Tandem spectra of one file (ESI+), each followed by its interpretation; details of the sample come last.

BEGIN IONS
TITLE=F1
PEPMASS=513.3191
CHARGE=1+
513.3190 100 C29H46NaO6+ precursor
327.1935 31 C19H28NaO3+
165.0913 17 C10H13O2+
209.1150 11 C10H18NaO3+
328.1971 7
57.0352 4
95.0856 2 C7H11+
126.0224 2
495.3086 2 C29H44NaO5+ (H2O lost)
166.0946 2
END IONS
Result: Likely formula C29H46O6 ([M+Na]+, ion C29H46NaO6+). tR 4.4 min.

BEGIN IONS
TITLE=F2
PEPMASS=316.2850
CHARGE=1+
60.0450 100 C2H6NO+
316.2852 36 C18H38NO3+ precursor
249.1853 22
149.0600 18
150.0633 15
95.0856 14 C7H11+
298.2744 14 C18H36NO2+ (H2O lost)
121.1013 14
81.0702 12 C6H9+
280.2641 12 C18H34NO+ (2 H2O lost)
END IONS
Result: Likely formula C18H37NO3 ([M+H]+, ion C18H38NO3+). tR 4.4 min.

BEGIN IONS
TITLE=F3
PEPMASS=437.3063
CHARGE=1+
165.0912 100 C10H13O2+
85.0286 42 C4H5O2+
109.1014 39 C8H13+
95.0856 35 C7H11+
71.0859 27 C5H11+
147.0444 24 C9H7O2+
93.0700 23 C7H9+
81.0702 22 C6H9+
133.1013 22 C10H13+
121.1013 22
END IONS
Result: The ion is C29H41O3+. tR 4.4 min.

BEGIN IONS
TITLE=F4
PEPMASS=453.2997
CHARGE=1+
165.0912 100 C10H13O2+
121.1013 28
109.1014 26 C8H13+
205.1223 26 C13H17O2+
89.0599 22
93.0699 22 C7H9+
95.0857 20 C7H11+
81.0702 17 C6H9+
147.1171 17 C11H15+
107.0856 17 C8H11+
END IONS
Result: The ion is C29H41O4+. Likely class: Prenol lipids. tR 4.5 min.

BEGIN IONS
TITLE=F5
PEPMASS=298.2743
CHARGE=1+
280.2639 100 C18H34NO+ (H2O lost)
81.0701 30 C6H9+
95.0857 30 C7H11+
60.0449 26 C2H6NO+
67.0547 23 C5H7+
281.2675 21
69.0703 20 C5H9+
83.0858 17 C6H11+
109.1014 14 C8H13+
93.0701 13 C7H9+
END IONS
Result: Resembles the [M+H]+ spectrum of SPB 17:1;O2 (m/z 286.2741); the precursor differs by +C. Formula C18H35NO2, [M+H]+. The formula is firmer than the structure. tR 4.5 min.

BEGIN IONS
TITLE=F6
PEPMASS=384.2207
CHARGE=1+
162.0222 100 C5H8NO3S+
81.0701 36 C6H9+
74.0062 27 C2H4NS+
95.0856 25 C7H11+
121.1013 22
120.0116 20 C3H6NO2S+
109.1014 19 C8H13+
149.1327 16 C11H17+
293.2113 13 C18H29O3+ (C2H5NOS lost)
138.0221 12 C3H8NO3S+
END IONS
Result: The ion is C20H34NO4S+. tR 4.6 min.

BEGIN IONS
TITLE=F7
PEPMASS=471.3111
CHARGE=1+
165.0913 100 C10H13O2+
205.1224 24 C13H17O2+
107.0857 22 C8H11+
149.0963 20 C10H13O+
109.1014 18 C8H13+
81.0701 18 C6H9+
121.1013 18
95.0857 17 C7H11+
93.0700 16 C7H9+
119.0857 15 C9H11+
END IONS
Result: The ion is C29H43O5+. tR 4.6 min.

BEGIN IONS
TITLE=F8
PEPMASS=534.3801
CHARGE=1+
121.1014 100
81.0702 49 C6H9+
123.1169 42 C9H15+
165.0913 42 C10H13O2+
109.1012 40 C8H13+
143.1069 33 C8H15O2+
95.0855 25 C7H11+
167.1069 24 C10H15O2+
139.1120 23 C9H15O+
125.0962 20 C8H13O+
END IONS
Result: The ion is C31H52NO6+. tR 4.6 min.

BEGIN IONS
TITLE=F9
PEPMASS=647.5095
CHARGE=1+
279.2323 100 C18H31O2+
335.2198 43
297.2429 42 C18H33O3+
81.0702 41 C6H9+
95.0857 40 C7H11+
261.2219 35 C18H29O+
109.1014 29 C8H13+
67.0547 22 C5H7+
123.1170 19 C9H15+
280.2354 18
END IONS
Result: The ion is C36H71O9+. This ion alone may not settle the call. tR 4.7 min.

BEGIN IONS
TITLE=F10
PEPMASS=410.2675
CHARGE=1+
238.2533 100 C16H32N+
256.2638 51 C16H34NO+
392.2567 20 C19H39NO5P+ (H2O lost)
410.2670 17 C19H41NO6P+ precursor
239.2569 15
84.0810 14 C5H10N+
81.0701 11 C6H9+
257.2675 10
69.0703 10 C5H9+
97.1014 9 C7H13+
END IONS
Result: [M+H]+ of LPE O-14:1, C19H40NO6P. tR 4.7 min.

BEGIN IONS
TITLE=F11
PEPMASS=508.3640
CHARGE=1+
123.1170 100 C9H15+
169.1225 38 C10H17O2+
165.0913 16 C10H13O2+
109.1014 15 C8H13+
81.0702 11 C6H9+
124.1204 9
271.1697 9 C18H23O2+
95.0857 7 C7H11+
151.1119 6 C10H15O+
151.0757 5 C9H11O2+
END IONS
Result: Likely formula C29H46O6 ([M+NH4]+, ion C29H50NO6+). tR 4.7 min.

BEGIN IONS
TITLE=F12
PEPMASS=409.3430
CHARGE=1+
84.0810 100 C5H10N+
409.3431 12 C24H45N2O3+ precursor
130.0865 11 C6H12NO2+
346.3110 6 C23H40NO+ (CH5NO2 lost)
147.1129 6 C6H15N2O2+
85.0844 5
85.0286 4
129.1024 3
END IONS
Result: Likely formula C24H44N2O3 ([M+H]+, ion C24H45N2O3+). Likely class: Carboxylic acids and derivatives. tR 4.8 min.

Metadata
Organism or sample type: Mus musculus
Mass spectrometer: Q Exactive
Preparation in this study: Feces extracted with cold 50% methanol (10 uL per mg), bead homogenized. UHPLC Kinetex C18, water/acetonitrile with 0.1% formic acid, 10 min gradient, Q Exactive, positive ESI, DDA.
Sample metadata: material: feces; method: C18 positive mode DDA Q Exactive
Data set: Maternal Infant Mouse Antibiotics
Accession: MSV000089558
